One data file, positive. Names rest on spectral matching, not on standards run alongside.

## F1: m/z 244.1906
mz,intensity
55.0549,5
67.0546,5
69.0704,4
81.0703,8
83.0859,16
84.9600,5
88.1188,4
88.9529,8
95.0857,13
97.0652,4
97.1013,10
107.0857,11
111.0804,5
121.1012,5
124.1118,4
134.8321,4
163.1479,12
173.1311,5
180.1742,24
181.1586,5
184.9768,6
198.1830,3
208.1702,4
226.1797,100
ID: C13H26NO3+; most likely C13H25NO3 as [M+H]+. No structure assigned. Estimated probability 0.97. It comes off at 2.7 min.
Candidates for C13H25NO3 [M+H]+, with the chance of each: 13-amino-13-oxotridecanoic acid, NC(=O)CCCCCCCCCCCC(=O)O (in silico) 0.21 | something else 0.79
Peak assignments: 55.0549 C4H7+ | 67.0546 C5H7+ | 69.0704 C5H9+ | 81.0703 C6H9+ | 83.0859 C6H11+ | 95.0857 C7H11+ | 97.0652 C6H9O+ | 97.1013 C7H13+ | 107.0857 C8H11+ | 111.0804 C7H11O+ | 121.1012 C9H13+ | 163.1479 C12H19+ (CH7NO3 lost) | 180.1742 C12H22N+ (CH2O2 + H2O lost) | 181.1586 C12H21O+ (CH5NO2 lost) | 208.1702 C13H22NO+ (2 H2O lost) | 226.1797 C13H24NO2+ (H2O lost)

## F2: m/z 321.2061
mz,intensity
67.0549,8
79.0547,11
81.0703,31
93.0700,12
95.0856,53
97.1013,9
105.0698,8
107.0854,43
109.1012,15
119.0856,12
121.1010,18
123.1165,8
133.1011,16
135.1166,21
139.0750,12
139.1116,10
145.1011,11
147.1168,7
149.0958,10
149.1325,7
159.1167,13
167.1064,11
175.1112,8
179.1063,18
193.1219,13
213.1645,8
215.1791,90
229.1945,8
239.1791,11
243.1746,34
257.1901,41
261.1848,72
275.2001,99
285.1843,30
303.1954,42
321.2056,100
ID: C19H29O4+; most likely C19H28O4 as [M+H]+. No structure assigned. Estimated probability 0.84. It comes off at 3.0 min.
Candidates for C19H28O4 [M+H]+, with the chance of each: 3-HYDROXY-4-(SUCCIN-2-YL)-CARYOLANE delta-LACTONE, CC12CCC3C(CC3(C)C)C3(C1)OC(=O)CC(C(=O)O)C3CC2 0.07 | CC1(C(=O)O)CCCC2(C)C3CCC4CC3(CCC12)CC(=O)O4 0.06 | CC12CCC3C4CCCC(C)(C(=O)O)C4CCC3(CC(=O)O1)C2 0.05 | something else 0.82
Peak assignments: 67.0549 C5H7+ | 79.0547 C6H7+ | 81.0703 C6H9+ | 93.0700 C7H9+ | 95.0856 C7H11+ | 97.1013 C7H13+ | 105.0698 C8H9+ | 107.0854 C8H11+ | 109.1012 C8H13+ | 119.0856 C9H11+ | 121.1010 C9H13+ | 123.1165 C9H15+ | 133.1011 C10H13+ | 135.1166 C10H15+ | 139.0750 C8H11O2+ | 139.1116 C9H15O+ | 145.1011 C11H13+ | 147.1168 C11H15+ | 149.0958 C10H13O+ | 149.1325 C11H17+ | 159.1167 C12H15+ | 167.1064 C10H15O2+ | 175.1112 C12H15O+ | 179.1063 C11H15O2+ | 193.1219 C12H17O2+ | 213.1645 C16H21+ | 215.1791 C16H23+ | 229.1945 C17H25+ (C2H4O4 lost) | 239.1791 C18H23+ (CH6O4 lost) | 243.1746 C17H23O+ (C2H6O3 lost) | 257.1901 C18H25O+ (CH2O2 + H2O lost) | 261.1848 C17H25O2+ (C2H4O2 lost) | 275.2001 C18H27O2+ (CH2O2 lost) | 285.1843 C19H25O2+ (2 H2O lost) | 303.1954 C19H27O3+ (H2O lost) | 321.2056 C19H29O4+ precursor

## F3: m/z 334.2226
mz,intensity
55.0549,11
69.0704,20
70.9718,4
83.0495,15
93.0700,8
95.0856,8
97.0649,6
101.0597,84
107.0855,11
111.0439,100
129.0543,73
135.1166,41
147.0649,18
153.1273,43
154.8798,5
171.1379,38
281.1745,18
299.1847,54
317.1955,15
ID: C16H32NO6+; most likely C16H28O6 as [M+NH4]+. No structure assigned. Estimated probability 0.98. It comes off at 3.1 min.
Candidates for C16H28O6 [M+NH4]+, with the chance of each: O=C(O)CCCCCCCCCOC(=O)CCCCC(=O)O (in silico) 0.17 | something else 0.83
Peak assignments: 55.0549 C4H7+ | 69.0704 C5H9+ | 83.0495 C5H7O+ | 93.0700 C7H9+ | 95.0856 C7H11+ | 97.0649 C6H9O+ | 101.0597 C5H9O2+ | 107.0855 C8H11+ | 111.0439 C6H7O2+ | 129.0543 C6H9O3+ | 135.1166 C10H15+ | 147.0649 C6H11O4+ | 153.1273 C10H17O+ | 171.1379 C10H19O2+ | 281.1745 C16H25O4+ (2 H2O + NH3 lost) | 299.1847 C16H27O5+ (H2O + NH3 lost) | 317.1955 C16H29O6+ (NH3 lost)

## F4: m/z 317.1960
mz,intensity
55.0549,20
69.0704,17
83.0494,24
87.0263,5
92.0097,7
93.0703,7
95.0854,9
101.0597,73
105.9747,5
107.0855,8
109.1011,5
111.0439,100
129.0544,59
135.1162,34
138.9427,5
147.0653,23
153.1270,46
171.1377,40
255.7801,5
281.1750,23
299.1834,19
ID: C16H29O6+; most likely C16H28O6 as [M+H]+. No structure assigned. Estimated probability 0.96. It comes off at 3.2 min.
Peak assignments: 55.0549 C4H7+ | 69.0704 C5H9+ | 83.0494 C5H7O+ | 93.0703 C7H9+ | 95.0854 C7H11+ | 101.0597 C5H9O2+ | 107.0855 C8H11+ | 109.1011 C8H13+ | 111.0439 C6H7O2+ | 129.0544 C6H9O3+ | 135.1162 C10H15+ | 147.0653 C6H11O4+ | 153.1270 C10H17O+ | 171.1377 C10H19O2+ | 281.1750 C16H25O4+ (2 H2O lost) | 299.1834 C16H27O5+ (H2O lost)

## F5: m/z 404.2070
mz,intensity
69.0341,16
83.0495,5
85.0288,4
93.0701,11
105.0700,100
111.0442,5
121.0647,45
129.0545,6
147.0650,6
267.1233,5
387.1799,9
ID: C22H30NO6+; most likely C22H26O6 as [M+NH4]+. No structure assigned. Estimated probability 0.98. It comes off at 3.4 min.
Candidates for C22H26O6 [M+NH4]+, with the chance of each: Cc1ccc(C2OC3COC(c4ccc(C)cc4)OC3C(C(O)CO)O2)cc1 0.47 | Cc1ccc(C2OCC(C(O)C(O)C3COC(c4ccc(C)cc4)O3)O2)cc1 0.09 | Cc1ccccc1C1OC2COC(c3ccccc3C)OC2C(C(O)CO)O1 0.04 | Cc1ccc(C2OCC(C3OC(c4ccc(C)cc4)OC3C(O)CO)O2)cc1 0.03 | something else 0.37
Peak assignments: 69.0341 C4H5O+ | 83.0495 C5H7O+ | 85.0288 C4H5O2+ | 93.0701 C7H9+ | 105.0700 C8H9+ | 111.0442 C6H7O2+ | 121.0647 C8H9O+ | 129.0545 C6H9O3+ | 147.0650 C6H11O4+ | 267.1233 C14H19O5+ | 387.1799 C22H27O6+ (NH3 lost)

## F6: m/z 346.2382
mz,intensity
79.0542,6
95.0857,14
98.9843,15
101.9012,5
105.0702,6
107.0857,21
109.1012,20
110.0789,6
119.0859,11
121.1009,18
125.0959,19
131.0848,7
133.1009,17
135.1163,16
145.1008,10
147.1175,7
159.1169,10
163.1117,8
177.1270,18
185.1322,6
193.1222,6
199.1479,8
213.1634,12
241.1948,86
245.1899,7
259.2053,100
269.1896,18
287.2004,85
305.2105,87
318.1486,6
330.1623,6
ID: The ion is C21H32NO3+. Estimated probability 0.92. It comes off at 3.5 min.
Peak assignments: 79.0542 C6H7+ | 95.0857 C7H11+ | 105.0702 C8H9+ | 107.0857 C8H11+ | 109.1012 C8H13+ | 119.0859 C9H11+ | 121.1009 C9H13+ | 125.0959 C8H13O+ | 131.0848 C10H11+ | 133.1009 C10H13+ | 135.1163 C10H15+ | 145.1008 C11H13+ | 147.1175 C11H15+ | 159.1169 C12H15+ | 163.1117 C11H15O+ | 177.1270 C12H17O+ | 185.1322 C14H17+ | 193.1222 C12H17O2+ | 199.1479 C15H19+ | 213.1634 C16H21+ | 241.1948 C18H25+ | 245.1899 C17H25O+ | 259.2053 C18H27O+ (C3H5NO2 lost) | 269.1896 C19H25O+ (C2H7NO2 lost) | 287.2004 C19H27O2+ (C2H5NO lost) | 305.2105 C19H29O3+ (C2H3N lost)

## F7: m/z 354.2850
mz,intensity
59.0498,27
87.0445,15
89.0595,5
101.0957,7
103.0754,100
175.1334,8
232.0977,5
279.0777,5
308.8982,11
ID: C17H40NO6+; most likely C17H36O6 as [M+NH4]+. No structure assigned. Likely class: Organooxygen compounds. Estimated probability 0.93. It comes off at 4.0 min.
Candidates for C17H36O6 [M+NH4]+, with the chance of each: CCCCOCCOCCOCOCCOCCOCCCC 0.42 | something else 0.58
Peak assignments: 59.0498 C3H7O+ | 87.0445 C4H7O2+ | 89.0595 C4H9O2+ | 101.0957 C6H13O+ | 103.0754 C5H11O2+ | 175.1334 C9H19O3+

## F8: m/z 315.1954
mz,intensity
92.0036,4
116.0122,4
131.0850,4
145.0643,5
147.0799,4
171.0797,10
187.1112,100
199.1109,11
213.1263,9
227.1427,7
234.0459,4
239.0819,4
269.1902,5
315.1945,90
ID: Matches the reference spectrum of 1,4a-dimethyl-9-oxo-7-propan-2-yl-3,4,10,10a-tetrahydro-2H-phenanthrene-1-carboxylic acid. Formula C20H26O3, ion [M+H]+, structure O=C1CC2C(C)(C(=O)O)CCCC2(C)c2ccc(C(C)C)cc21. It comes off at 4.3 min.
Peak assignments: 131.0850 C10H11+ | 145.0643 C10H9O+ | 147.0799 C10H11O+ | 171.0797 C12H11O+ | 187.1112 C13H15O+ | 199.1109 C14H15O+ | 213.1263 C15H17O+ | 227.1427 C16H19O+ (C4H8O2 lost) | 269.1902 C19H25O+ (CH2O2 lost) | 315.1945 C20H27O3+ precursor

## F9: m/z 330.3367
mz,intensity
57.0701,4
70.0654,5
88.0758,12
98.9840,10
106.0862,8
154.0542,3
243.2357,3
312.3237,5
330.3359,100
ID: The ion is C20H44NO2+. Estimated probability 1.00. It comes off at 4.5 min.
Peak assignments: 57.0701 C4H9+ | 330.3359 C20H44NO2+ precursor

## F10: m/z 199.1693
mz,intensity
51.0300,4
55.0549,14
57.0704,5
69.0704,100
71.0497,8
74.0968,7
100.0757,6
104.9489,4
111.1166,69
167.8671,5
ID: The ion is C12H23O2+. Estimated probability 1.00. It comes off at 5.2 min.
Candidates for C12H24O3 [M+H-H2O]+, with the chance of each: CC(C)C(=O)OCC(C)(C)C(O)C(C)C 0.16 | something else 0.84
Peak assignments: 55.0549 C4H7+ | 57.0704 C4H9+ | 69.0704 C5H9+ | 71.0497 C4H7O+ | 111.1166 C8H15+ (C4H8O2 lost)

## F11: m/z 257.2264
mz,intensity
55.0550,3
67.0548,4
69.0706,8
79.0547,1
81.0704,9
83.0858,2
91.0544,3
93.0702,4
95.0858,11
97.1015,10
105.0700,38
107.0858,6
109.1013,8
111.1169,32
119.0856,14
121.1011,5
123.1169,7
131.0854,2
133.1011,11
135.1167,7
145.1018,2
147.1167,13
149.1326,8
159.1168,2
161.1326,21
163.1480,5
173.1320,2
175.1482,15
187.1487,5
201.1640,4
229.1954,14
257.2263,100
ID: The ion is C19H29+. Estimated probability 0.99. It comes off at 5.7 min.
Peak assignments: 55.0550 C4H7+ | 67.0548 C5H7+ | 69.0706 C5H9+ | 81.0704 C6H9+ | 83.0858 C6H11+ | 91.0544 C7H7+ | 93.0702 C7H9+ | 95.0858 C7H11+ | 97.1015 C7H13+ | 105.0700 C8H9+ | 107.0858 C8H11+ | 109.1013 C8H13+ | 111.1169 C8H15+ | 119.0856 C9H11+ | 121.1011 C9H13+ | 123.1169 C9H15+ | 131.0854 C10H11+ | 133.1011 C10H13+ | 135.1167 C10H15+ | 145.1018 C11H13+ | 147.1167 C11H15+ | 149.1326 C11H17+ | 159.1168 C12H15+ (C7H14 lost) | 161.1326 C12H17+ (C7H12 lost) | 163.1480 C12H19+ (C7H10 lost) | 173.1320 C13H17+ (C6H12 lost) | 175.1482 C13H19+ (C6H10 lost) | 187.1487 C14H19+ (C5H10 lost) | 201.1640 C15H21+ (C4H8 lost) | 229.1954 C17H25+ (C2H4 lost) | 257.2263 C19H29+ precursor

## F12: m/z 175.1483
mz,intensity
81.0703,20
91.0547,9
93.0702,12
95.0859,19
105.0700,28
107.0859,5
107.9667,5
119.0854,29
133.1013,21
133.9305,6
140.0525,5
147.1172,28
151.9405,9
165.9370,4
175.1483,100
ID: The ion is C13H19+. Estimated probability 1.00. It comes off at 5.7 min.
Peak assignments: 81.0703 C6H9+ (C7H10 lost) | 91.0547 C7H7+ (C6H12 lost) | 93.0702 C7H9+ (C6H10 lost) | 95.0859 C7H11+ (C6H8 lost) | 105.0700 C8H9+ (C5H10 lost) | 107.0859 C8H11+ (C5H8 lost) | 119.0854 C9H11+ (C4H8 lost) | 133.1013 C10H13+ (C3H6 lost) | 147.1172 C11H15+ (C2H4 lost) | 175.1483 C13H19+ precursor

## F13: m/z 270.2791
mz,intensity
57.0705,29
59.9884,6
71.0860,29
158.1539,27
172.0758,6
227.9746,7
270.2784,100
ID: C17H36NO+; most likely C17H35NO as [M+H]+. No structure assigned. Estimated probability 0.96. It comes off at 5.9 min.
Candidates for C17H35NO [M+H]+, with the chance of each: N,N-bis(2-ethylhexyl)formamide, CCCCC(CC)CN(C=O)CC(CC)CCCC 0.28 | N,N-dioctylformamide, CCCCCCCCN(C=O)CCCCCCCC 0.06 | N-octylnonanamide, CCCCCCCCNC(=O)CCCCCCCC 0.04 | something else 0.62
Peak assignments: 57.0705 C4H9+ | 71.0860 C5H11+ | 158.1539 C9H20NO+ | 270.2784 C17H36NO+ precursor

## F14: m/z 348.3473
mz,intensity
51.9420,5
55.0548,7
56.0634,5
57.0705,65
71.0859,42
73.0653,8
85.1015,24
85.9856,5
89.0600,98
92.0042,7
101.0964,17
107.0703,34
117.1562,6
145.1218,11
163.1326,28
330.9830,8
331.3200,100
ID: C20H46NO3+; most likely C20H42O3 as [M+NH4]+. No structure assigned. Estimated probability 0.96. It comes off at 6.9 min.
Candidates for C20H42O3 [M+NH4]+, with the chance of each: 1-[2-(2-butoxyethoxy)ethoxy]dodecane, CCCCCCCCCCCCOCCOCCOCCCC 0.44 | something else 0.56
Peak assignments: 55.0548 C4H7+ | 57.0705 C4H9+ | 71.0859 C5H11+ | 73.0653 C4H9O+ | 85.1015 C6H13+ | 101.0964 C6H13O+ | 107.0703 C4H11O3+ | 145.1218 C8H17O2+ | 163.1326 C8H19O3+ | 331.3200 C20H43O3+ (NH3 lost)

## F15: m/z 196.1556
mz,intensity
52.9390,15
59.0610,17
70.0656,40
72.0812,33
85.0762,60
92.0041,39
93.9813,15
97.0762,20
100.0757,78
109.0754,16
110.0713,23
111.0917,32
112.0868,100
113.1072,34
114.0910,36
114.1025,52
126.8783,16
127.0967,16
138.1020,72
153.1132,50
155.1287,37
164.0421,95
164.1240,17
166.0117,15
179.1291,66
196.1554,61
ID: The ion is C9H18N5+. Estimated probability 0.99. It comes off at 7.0 min.
Peak assignments: 59.0610 C2H7N2+ | 70.0656 C4H8N+ | 72.0812 C4H10N+ | 85.0762 C4H9N2+ | 97.0762 C5H9N2+ (C4H9N3 lost) | 109.0754 C6H9N2+ (C3H9N3 lost) | 110.0713 C5H8N3+ (C4H10N2 lost) | 111.0917 C6H11N2+ (C3H7N3 lost) | 112.0868 C5H10N3+ (C4H8N2 lost) | 113.1072 C6H13N2+ (C3H5N3 lost) | 114.1025 C5H12N3+ (C4H6N2 lost) | 138.1020 C7H12N3+ (C2H6N2 lost) | 153.1132 C7H13N4+ (C2H5N lost) | 155.1287 C7H15N4+ (C2H3N lost) | 179.1291 C9H15N4+ (NH3 lost) | 196.1554 C9H18N5+ precursor

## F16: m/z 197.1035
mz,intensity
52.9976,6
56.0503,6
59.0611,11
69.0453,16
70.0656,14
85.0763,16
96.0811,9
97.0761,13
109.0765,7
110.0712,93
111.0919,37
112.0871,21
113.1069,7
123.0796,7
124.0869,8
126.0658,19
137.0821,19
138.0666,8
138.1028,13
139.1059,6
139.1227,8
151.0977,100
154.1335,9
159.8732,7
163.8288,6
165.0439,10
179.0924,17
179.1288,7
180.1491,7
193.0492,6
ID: The ion is C8H13N4O2+. Estimated probability 0.99. It comes off at 7.7 min.
Peak assignments: 56.0503 C3H6N+ | 59.0611 C2H7N2+ | 69.0453 C3H5N2+ | 70.0656 C4H8N+ | 85.0763 C4H9N2+ | 96.0811 C6H10N+ | 97.0761 C5H9N2+ | 109.0765 C6H9N2+ (C2H4N2O2 lost) | 110.0712 C5H8N3+ (C3H5NO2 lost) | 111.0919 C6H11N2+ (C2H2N2O2 lost) | 112.0871 C5H10N3+ (C3H3NO2 lost) | 113.1069 C6H13N2+ (C2N2O2 lost) | 124.0869 C6H10N3+ (C2H3NO2 lost) | 126.0658 C5H8N3O+ (C3H5NO lost) | 137.0821 C6H9N4+ (C2H4O2 lost) | 138.0666 C6H8N3O+ (C2H5NO lost) | 138.1028 C7H12N3+ (CHNO2 lost) | 151.0977 C7H11N4+ (CH2O2 lost) | 179.0924 C8H11N4O+ (H2O lost)

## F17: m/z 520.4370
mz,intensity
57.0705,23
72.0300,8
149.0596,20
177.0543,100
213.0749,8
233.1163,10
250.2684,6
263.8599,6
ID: C32H58NO4+; most likely C32H54O4 as [M+NH4]+. No structure assigned. Estimated probability 0.98. It comes off at 7.8 min.
Peak assignments: 57.0705 C4H9+ | 149.0596 C9H9O2+ | 177.0543 C10H9O3+ | 233.1163 C14H17O3+

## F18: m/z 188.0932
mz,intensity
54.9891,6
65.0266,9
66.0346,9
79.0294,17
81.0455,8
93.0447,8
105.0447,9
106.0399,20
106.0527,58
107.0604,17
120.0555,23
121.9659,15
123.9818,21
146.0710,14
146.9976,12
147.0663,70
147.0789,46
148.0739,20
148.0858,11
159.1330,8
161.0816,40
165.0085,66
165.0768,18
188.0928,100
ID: The ion is C9H10N5+. Estimated probability 0.98. It comes off at 8.0 min.
Peak assignments: 65.0266 C4H3N+• | 66.0346 C4H4N+ | 79.0294 C4H3N2+ | 81.0455 C4H5N2+ | 93.0447 C5H5N2+ (C4H5N3 lost) | 105.0447 C6H5N2+ (C3H5N3 lost) | 106.0399 C5H4N3+ (C4H6N2 lost) | 106.0527 C6H6N2+• | 107.0604 C6H7N2+ (C3H3N3 lost) | 120.0555 C6H6N3+ (C3H4N2 lost) | 146.0710 C8H8N3+ (CH2N2 lost) | 147.0663 C7H7N4+ (C2H3N lost) | 147.0789 C8H9N3+• | 148.0739 C7H8N4+• | 148.0858 C8H10N3+ (CN2 lost) | 161.0816 C8H9N4+ (HCN lost) | 188.0928 C9H10N5+ precursor

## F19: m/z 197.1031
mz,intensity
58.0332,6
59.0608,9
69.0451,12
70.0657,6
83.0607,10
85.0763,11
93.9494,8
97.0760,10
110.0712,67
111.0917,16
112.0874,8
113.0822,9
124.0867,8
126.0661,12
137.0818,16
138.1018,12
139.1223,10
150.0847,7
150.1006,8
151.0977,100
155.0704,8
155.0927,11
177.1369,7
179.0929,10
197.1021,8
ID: The ion is C8H13N4O2+. Estimated probability 0.96. It comes off at 8.3 min.
Peak assignments: 59.0608 C2H7N2+ | 69.0451 C3H5N2+ | 70.0657 C4H8N+ | 83.0607 C4H7N2+ | 85.0763 C4H9N2+ | 97.0760 C5H9N2+ | 110.0712 C5H8N3+ (C3H5NO2 lost) | 111.0917 C6H11N2+ (C2H2N2O2 lost) | 112.0874 C5H10N3+ (C3H3NO2 lost) | 113.0822 C4H9N4+ (C4H4O2 lost) | 124.0867 C6H10N3+ (C2H3NO2 lost) | 126.0661 C5H8N3O+ (C3H5NO lost) | 137.0818 C6H9N4+ (C2H4O2 lost) | 138.1018 C7H12N3+ (CHNO2 lost) | 151.0977 C7H11N4+ (CH2O2 lost) | 155.0927 C6H11N4O+ (C2H2O lost) | 179.0929 C8H11N4O+ (H2O lost) | 197.1021 C8H13N4O2+ precursor

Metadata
Mass spectrometer: LTQ Orbitrap
Preparation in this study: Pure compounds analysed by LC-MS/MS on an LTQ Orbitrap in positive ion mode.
Material: pure plant-isolated natural compound
Run type: standard
Method: LTQ Orbitrap, positive mode
Dataset: MSMS-Chooser-[PF078-Stds-01]
